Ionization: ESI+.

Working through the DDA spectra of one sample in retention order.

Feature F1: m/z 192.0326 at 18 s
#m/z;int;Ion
58.996;79;C2H3S+
86.990;98;C3H3OS+
88.022;98;C3H6NS+
88.039;282;C3H6NO2+
100.022;290;C4H6NS+
105.001;142;C3H5O2S+
118.086;39;
129.001;35;
146.027;999;C5H8NO2S+
175.007;30;
192.033;67;C6H10NO4S+ precursor
Annotation?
The ion is C6H10NO4S+.

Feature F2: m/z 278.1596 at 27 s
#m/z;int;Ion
56.050;101;C3H6N+
70.066;131;C4H8N+
84.045;290;C4H6NO+
84.081;99;C5H10N+
85.029;102;C4H5O2+
86.097;317;C5H12N+
88.040;66;C3H6NO2+
104.053;286;
130.050;156;C5H8NO3+
133.032;254;
140.107;70;C8H14NO+
145.074;204;
150.059;325;
196.133;105;C11H18NO2+
214.144;999;C11H20NO3+
232.155;262;C11H22NO4+
242.139;584;C12H20NO4+
260.149;748;C12H22NO5+
Annotation?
Tentative composition C12H24NO6+.

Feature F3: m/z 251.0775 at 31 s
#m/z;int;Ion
136.062;105;
137.046;999;C5H5N4O+
162.078;96;
192.052;48;
222.044;41;
Identity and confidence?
The ion is C10H11N4O4+. This ion alone may not settle the call.

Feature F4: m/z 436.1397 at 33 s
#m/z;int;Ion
70.066;116;C4H8N+
76.022;384;C2H6NS+
84.045;270;C4H6NO+
111.044;861;C6H7O2+
116.017;137;C4H6NOS+
125.042;229;C7H9S+
130.050;193;C5H8NO3+
144.012;214;C5H6NO2S+
162.022;887;C5H8NO3S+
168.048;136;C8H10NOS+
179.049;833;
186.059;617;C8H12NO2S+
204.070;122;C8H14NO3S+
233.059;187;
271.075;441;C11H15N2O4S+
289.085;999;C11H17N2O5S+
307.096;173;C11H19N2O6S+
361.107;167;C14H21N2O7S+
Which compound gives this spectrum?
Likely formula C16H25N3O9S ([M+H]+, ion C16H26N3O9S+).

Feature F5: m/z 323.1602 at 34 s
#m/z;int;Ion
60.056;60;
70.066;143;C4H8N+
72.081;62;C4H10N+
84.045;60;C4H6NO+
84.081;97;C5H10N+
86.097;107;C5H12N+
158.081;103;C7H12NO3+
160.076;999;C10H10NO+
161.080;33;
172.076;60;C11H10NO+
201.102;184;C12H13N2O+
276.123;109;C15H18NO4+
288.122;260;
305.148;174;
323.162;59;C16H23N2O5+ precursor
Identity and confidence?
Likely formula C16H22N2O5 ([M+H]+, ion C16H23N2O5+).
Candidates for C16H22N2O5 [M+H]+, with the chance of each: CC1OC(NCCc2c[nH]c3ccc(O)cc23)C(O)C(O)C1O (in silico) (0.07); CC1OC(O)C(NCCc2c[nH]c3ccc(O)cc23)C(O)C1O (in silico) (0.05); other (0.88)

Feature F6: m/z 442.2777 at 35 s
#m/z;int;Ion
70.065;763;C4H8N+
84.045;39;C4H6NO+
86.097;110;C5H12N+
101.071;91;
112.087;93;C5H10N3+
115.087;98;C5H11N2O+
116.071;76;C5H10NO2+
140.082;140;C6H10N3O+
143.118;140;C7H15N2O+
158.093;120;C6H12N3O2+
171.113;31;
175.120;186;C6H15N4O2+
212.140;30;C10H18N3O2+
226.119;87;C10H16N3O3+
227.104;31;
255.145;338;C11H19N4O3+
272.172;93;C11H22N5O3+
442.279;999;C19H36N7O5+ precursor
Best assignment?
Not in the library, but it fragments like a known compound (CCC(C)C(N)C(=O)N1CCCC1C(=O)NC(CCCN=C(N)N)C(=O)O) offset by +57.0215 = +C2H3NO. 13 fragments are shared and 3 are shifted. That gives C19H35N7O5 ([M+H]+). The formula is firmer than the structure.

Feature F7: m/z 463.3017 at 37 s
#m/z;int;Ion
60.081;67;C3H10N+
85.029;391;C4H5O2+
173.081;144;C8H13O4+
232.155;999;C11H22NO4+
233.158;62;
Annotation?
The ion is C22H43N2O8+.

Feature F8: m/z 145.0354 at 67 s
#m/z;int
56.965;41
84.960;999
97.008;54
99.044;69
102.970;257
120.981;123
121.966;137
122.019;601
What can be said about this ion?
Unknown.

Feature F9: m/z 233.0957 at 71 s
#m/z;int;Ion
60.081;78;C3H10N+
72.081;301;C4H10N+
84.045;118;C4H6NO+
84.960;127;
85.029;999;C4H5O2+
86.032;79;
87.026;127;C4H7S+
112.040;232;C5H6NO2+
113.042;305;C6H9S+
116.017;132;C4H6NOS+
130.050;210;C5H8NO3+
130.069;936;C6H12NS+
130.086;408;C6H12NO2+
162.022;169;C5H8NO3S+
173.081;121;
176.939;85;
216.069;409;C9H14NO3S+
233.096;344;C9H17N2O3S+ precursor
What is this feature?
Likely formula C9H16N2O3S ([M+H]+, ion C9H17N2O3S+).
Candidates for C9H16N2O3S [M+H]+, with the chance of each: CCCC1NC(C(=O)NCC(=O)O)CS1 (in silico) (0.12); CC(C)C1NC(C(=O)NCC(=O)O)CS1 (in silico) (0.05); other (0.83)

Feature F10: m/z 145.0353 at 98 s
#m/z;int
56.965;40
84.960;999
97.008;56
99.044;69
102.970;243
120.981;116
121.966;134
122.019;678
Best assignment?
Unknown.

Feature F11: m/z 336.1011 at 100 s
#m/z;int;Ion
67.970;58;
86.006;74;C3H4NS+
100.021;88;C4H6NS+
134.061;128;C8H8NO+
143.027;448;C5H7N2OS+
148.076;912;C9H10NO+
189.033;999;
190.033;554;C10H8NOS+
203.049;145;C7H11N2O3S+
256.065;59;
336.101;100;C15H18N3O4S+ precursor
What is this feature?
Likely formula C15H17N3O4S ([M+H]+, ion C15H18N3O4S+). Class: Carboxylic acids and derivatives.
Candidates for C15H17N3O4S [M+H]+, with the chance of each: O=C(O)CNC(=O)C1CSC(Cc2c[nH]c3ccc(O)cc23)N1 (in silico) (0.22); other (0.78)

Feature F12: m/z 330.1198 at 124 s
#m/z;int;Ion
70.066;150;C4H8N+
86.097;134;
100.047;34;
105.057;47;
120.081;35;
129.103;44;
132.045;999;C8H6NO+
133.048;30;
137.047;59;
216.114;45;
244.108;324;C13H14N3O2+
313.093;37;
319.827;33;
330.119;542;C15H16N5O4+ precursor
Identity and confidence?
Level 4: C15H15N5O4 | [M+H]+.

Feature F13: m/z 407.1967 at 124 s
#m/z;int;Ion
56.050;128;C3H6N+
58.066;64;C3H8N+
70.065;258;C4H8N+
72.081;183;C4H10N+
74.060;645;C3H8NO+
84.045;161;C4H6NO+
86.097;188;C5H12N+
113.071;999;C5H9N2O+
118.087;281;C5H12NO2+
155.118;64;C8H15N2O+
161.075;364;C6H13N2OS+
173.128;136;C8H17N2O2+
183.113;68;C9H15N2O2+
189.070;284;
201.124;440;C9H17N2O3+
219.134;857;C9H19N2O4+
290.117;169;C11H20N3O4S+
389.185;301;C16H29N4O5S+
Which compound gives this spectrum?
Likely formula C16H30N4O6S ([M+H]+, ion C16H31N4O6S+).
Candidates for C16H30N4O6S [M+H]+, with the chance of each: CSCCC(NC(=O)CN)C(=O)NC(C(=O)NC(C(=O)O)C(C)C)C(C)O (in silico) (0.20); other (0.80)

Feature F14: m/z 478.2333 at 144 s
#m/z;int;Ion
60.045;59;C2H6NO+
70.065;102;C4H8N+
83.060;99;C4H7N2+
84.045;402;C4H6NO+
86.097;345;C5H12N+
87.055;101;C3H7N2O+
101.071;863;C4H9N2O+
150.058;205;C5H12NO2S+
167.082;213;C8H11N2O2+
173.129;999;C8H17N2O2+
201.123;269;C9H17N2O3+
213.087;167;C9H13N2O4+
215.085;50;
243.080;59;
260.106;722;
261.089;399;
278.116;240;C10H20N3O4S+
329.184;79;
Which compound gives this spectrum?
Likely formula C19H35N5O7S ([M+H]+, ion C19H36N5O7S+).
Candidates for C19H35N5O7S [M+H]+, with the chance of each: CSCCC(NC(=O)C(CCC(N)=O)NC(=O)C(CC(C)C)NC(=O)C(N)CO)C(=O)O (in silico) (0.08); CCC(C)C(NC(=O)C(N)CO)C(=O)NC(CCC(N)=O)C(=O)NC(CCSC)C(=O)O (in silico) (0.06); other (0.86)

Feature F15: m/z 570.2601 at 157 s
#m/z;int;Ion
70.066;563;C4H8N+
72.081;771;C4H10N+
74.060;280;C3H8NO+
84.081;122;C5H10N+
86.096;266;C5H12N+
113.071;646;C5H9N2O+
129.102;160;C6H13N2O+
136.076;112;C8H10NO+
155.118;140;C8H15N2O+
161.075;454;C6H13N2OS+
173.128;607;C8H17N2O2+
189.070;512;
201.123;296;C9H17N2O3+
272.106;999;
281.152;116;
290.118;569;
343.182;114;C11H27N4O8+
371.176;412;
Which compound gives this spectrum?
Likely formula C25H39N5O8S ([M+H]+, ion C25H40N5O8S+).
Candidates for C25H39N5O8S [M+H]+, with the chance of each: CSCCC(NC(=O)CN)C(=O)NC(C(=O)NC(C(=O)NC(Cc1ccc(O)cc1)C(=O)O)C(C)C)C(C)O (in silico) (0.19); other (0.81)

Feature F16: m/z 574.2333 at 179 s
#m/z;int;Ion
70.065;385;
72.081;94;
84.045;81;
84.081;272;
86.096;421;
110.071;95;
120.081;999;C8H10N+
129.102;809;
136.076;606;C8H10NO+
150.058;328;C5H12NO2S+
159.092;127;C10H11N2+
177.102;387;C10H13N2O+
193.096;63;
205.097;96;C11H13N2O2+
221.092;400;C11H13N2O3+
278.114;438;C13H16N3O4+
297.126;190;
397.187;275;C21H25N4O4+
Identity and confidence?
Tentative: MET-enkephalin (C27H35N5O7S, [M+H]+), CSCCC(NC(=O)C(Cc1ccccc1)NC(=O)CNC(=O)CNC(=O)C(N)Cc1ccc(O)cc1)C(=O)O, or a close isomer.

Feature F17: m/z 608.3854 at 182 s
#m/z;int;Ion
70.065;62;
86.097;54;
87.044;107;C4H7O2+
89.060;999;C4H9O2+
133.086;600;C6H13O3+
175.097;33;
177.112;158;C8H17O4+
Best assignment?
The ion is C26H58NO14+.

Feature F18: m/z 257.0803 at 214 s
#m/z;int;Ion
95.049;212;C6H7O+ (*c1ccc(O)cc1)
107.049;211;C7H7O+
123.044;999;C7H7O2+
135.044;137;C8H7O2+
137.024;90;C7H5O3+
140.068;75;
163.039;481;C9H7O3+ (*C1COc2cc(O)ccc2C1=O)
257.081;466;C15H13O4+ precursor
Which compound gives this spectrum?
[M+H]+ of Dihydrodaidzein (C15H12O4); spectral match. O=C1c2ccc(O)cc2OCC1c1ccc(O)cc1

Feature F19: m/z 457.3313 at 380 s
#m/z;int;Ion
95.086;238;C7H11+
107.086;205;C8H11+
119.085;186;C9H11+
121.101;259;C9H13+
149.096;999;C10H13O+
161.133;214;C12H17+
173.133;239;C13H17+
175.148;384;C13H19+
177.164;275;C13H21+
185.133;249;C14H17+
187.148;238;C14H19+
189.165;326;C14H21+
193.159;195;C13H21O+
199.149;235;C15H19+
217.160;225;C15H21O+
233.155;174;
393.316;356;C28H41O+
411.326;287;C28H43O2+
Annotation?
Likely formula C29H44O4 ([M+H]+, ion C29H45O4+).
Candidates for C29H44O4 [M+H]+, with the chance of each: 30-Norhederagenin, C=C1CCC2(C(=O)O)CCC3(C)C(=CCC4C5(C)CCC(O)C(C)(CO)C5CCC43C)C2C1 (0.10); CC(C)=CCCC1=C2C(CC3(C)C2CC(O)C2C4(C)CCC(O)C(C)C4CCC23C)OC1=O (0.04); other (0.86)

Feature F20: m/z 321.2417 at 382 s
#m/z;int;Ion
89.059;59;
123.081;68;C8H11O+
135.116;65;
151.112;278;C10H15O+
179.143;401;C12H19O+
184.889;123;
265.178;88;
280.701;60;
321.242;999;C20H33O3+ precursor
Identity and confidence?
The ion is C20H33O3+.
